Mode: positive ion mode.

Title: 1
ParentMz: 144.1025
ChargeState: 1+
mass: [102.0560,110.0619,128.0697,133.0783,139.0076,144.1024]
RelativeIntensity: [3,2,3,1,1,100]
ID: Composition C7H14NO2+; not identified further. Estimated probability 0.93. RT = 64 s Collision energy 15.
Peak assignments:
102.0560 C4H8NO2+
128.0697 C6H10NO2+
144.1024 C7H14NO2+ precursor

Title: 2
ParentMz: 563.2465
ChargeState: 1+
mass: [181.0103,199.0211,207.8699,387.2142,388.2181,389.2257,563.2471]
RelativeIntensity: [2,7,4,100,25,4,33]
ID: Ion C27H40NaO11+, likely [M+Na]+ of C27H40O11; structure open. Estimated probability 0.98. RT = 383 s Collision energy 15.
Peak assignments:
199.0211 C6H8NaO6+
387.2142 C21H32NaO5+
563.2471 C27H40NaO11+ precursor
Structure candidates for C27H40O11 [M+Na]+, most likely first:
Tetrahydroaldosterone-3-glucuronide, CC12CCC(OC3OC(C(=O)O)C(O)C(O)C3O)CC1CCC1C2C2CC3(C(O)O2)C(C(=O)CO)CCC13, p=0.16
CC12CCC(O)CC1CCC1C2C(=O)CC2(C)C1CCC2(O)C(=O)COC1OC(C(=O)O)C(O)C(O)C1O, p=0.12
none of these, p=0.72

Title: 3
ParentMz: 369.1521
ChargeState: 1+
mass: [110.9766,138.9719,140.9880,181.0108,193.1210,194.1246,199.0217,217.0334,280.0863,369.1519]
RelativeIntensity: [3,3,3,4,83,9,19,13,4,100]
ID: Ion C16H26NaO8+, likely [M+Na]+ of C16H26O8; structure open. Estimated probability 0.91. RT = 270 s Collision energy 15.
Peak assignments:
181.0108 C6H6NaO5+
193.1210 C10H18NaO2+
199.0217 C6H8NaO6+
369.1519 C16H26NaO8+ precursor

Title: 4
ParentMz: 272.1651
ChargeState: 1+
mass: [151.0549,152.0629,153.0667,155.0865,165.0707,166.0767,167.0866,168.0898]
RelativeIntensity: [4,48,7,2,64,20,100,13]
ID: C17H21NO2, seen as [M+H]+. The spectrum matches Diphenhydramine-N-oxide, C[N+](C)([O-])CCOC(c1ccccc1)c1ccccc1 (MSI level 2). Regioisomers cannot be ruled out by MS2. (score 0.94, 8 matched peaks). RT = 392 s Collision energy 15.
Peak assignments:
155.0865 C12H11+
167.0866 C13H11+ (piece *C(c1ccccc1)c1ccccc1)

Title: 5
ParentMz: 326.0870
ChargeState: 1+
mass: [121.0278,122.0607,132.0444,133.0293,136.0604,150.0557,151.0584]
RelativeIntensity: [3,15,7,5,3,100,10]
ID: Ion C14H16NO8+, likely [M+H]+ of C14H15NO8; structure open. Class: Organooxygen compounds. Estimated probability 0.93. RT = 83 s Collision energy 15.
Peak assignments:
122.0607 C7H8NO+
132.0444 C8H6NO+
133.0293 C8H5O2+
150.0557 C8H8NO2+

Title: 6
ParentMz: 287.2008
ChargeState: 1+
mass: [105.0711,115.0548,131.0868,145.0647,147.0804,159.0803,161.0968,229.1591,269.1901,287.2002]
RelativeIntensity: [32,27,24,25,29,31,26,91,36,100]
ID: Composition C19H27O2+; not identified further. Estimated probability 1.00. RT = 395 s Collision energy 15.
Peak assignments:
105.0711 C8H9+
115.0548 C9H7+
131.0868 C10H11+
145.0647 C10H9O+
147.0804 C10H11O+
159.0803 C11H11O+
161.0968 C11H13O+
229.1591 C16H21O+
269.1901 C19H25O+
287.2002 C19H27O2+ precursor

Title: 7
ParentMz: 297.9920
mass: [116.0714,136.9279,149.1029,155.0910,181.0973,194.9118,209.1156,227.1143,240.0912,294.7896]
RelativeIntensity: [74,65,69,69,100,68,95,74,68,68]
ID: No confident match or formula. RT = 251 s Collision energy 15.

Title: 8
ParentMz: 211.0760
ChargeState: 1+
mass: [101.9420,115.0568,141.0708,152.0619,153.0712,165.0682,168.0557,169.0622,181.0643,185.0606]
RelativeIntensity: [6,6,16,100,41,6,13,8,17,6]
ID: Composition C14H11O2+; not identified further. Estimated probability 0.92. RT = 226 s Collision energy 15.
Peak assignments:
141.0708 C11H9+
153.0712 C12H9+
181.0643 C13H9O+
185.0606 C12H9O2+

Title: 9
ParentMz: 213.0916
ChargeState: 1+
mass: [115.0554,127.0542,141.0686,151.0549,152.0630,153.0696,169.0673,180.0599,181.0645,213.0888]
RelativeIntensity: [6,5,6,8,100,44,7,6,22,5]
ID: Composition C14H13O2+; not identified further. Class: Phenols. Estimated probability 1.00. RT = 253 s Collision energy 15.
Peak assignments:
115.0554 C9H7+
127.0542 C10H7+
141.0686 C11H9+
151.0549 C12H7+
153.0696 C12H9+
181.0645 C13H9O+
213.0888 C14H13O2+ precursor

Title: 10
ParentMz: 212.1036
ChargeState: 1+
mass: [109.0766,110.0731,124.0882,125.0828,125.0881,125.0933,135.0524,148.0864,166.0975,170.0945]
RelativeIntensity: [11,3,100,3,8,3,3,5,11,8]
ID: Ion C9H14N3O3+, likely [M+H]+ of C9H13N3O3; structure open. Class: Carboxylic acids and derivatives. Estimated probability 0.97. RT = 47 s Collision energy 15.
Peak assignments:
109.0766 C6H9N2+
148.0864 C8H10N3+
166.0975 C8H12N3O+
Structure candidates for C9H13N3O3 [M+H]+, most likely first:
N-Acetyl-1-methyl-histidine, CC(=O)NC(Cc1cn(C)cn1)C(=O)O, p=0.31
none of these, p=0.69

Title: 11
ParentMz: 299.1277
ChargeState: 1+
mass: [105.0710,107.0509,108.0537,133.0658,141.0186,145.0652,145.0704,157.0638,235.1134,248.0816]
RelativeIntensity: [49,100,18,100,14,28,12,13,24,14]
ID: Composition C18H19O4+; not identified further. Estimated probability 0.99. RT = 340 s Collision energy 15.
Peak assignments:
105.0710 C8H9+
133.0658 C9H9O+
141.0186 C6H5O4+
145.0652 C10H9O+
157.0638 C11H9O+
235.1134 C17H15O+
Structure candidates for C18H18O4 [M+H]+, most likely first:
Enterolactone, O=C1OCC(Cc2cccc(O)c2)C1Cc1cccc(O)c1, p=0.25
3,4-bis[(4-hydroxyphenyl)methyl]oxolan-2-one, O=C1OCC(Cc2ccc(O)cc2)C1Cc1ccc(O)cc1, p=0.06
none of these, p=0.69

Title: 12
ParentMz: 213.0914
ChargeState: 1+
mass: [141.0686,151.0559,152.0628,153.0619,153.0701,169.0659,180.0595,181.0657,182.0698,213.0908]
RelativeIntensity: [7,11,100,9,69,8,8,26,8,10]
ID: Composition C14H13O2+; not identified further. Estimated probability 1.00. RT = 349 s Collision energy 15.
Peak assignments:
141.0686 C11H9+
153.0701 C12H9+
169.0659 C12H9O+
181.0657 C13H9O+
213.0908 C14H13O2+ precursor

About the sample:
Acquired on: Waters SYNAPT G2-S
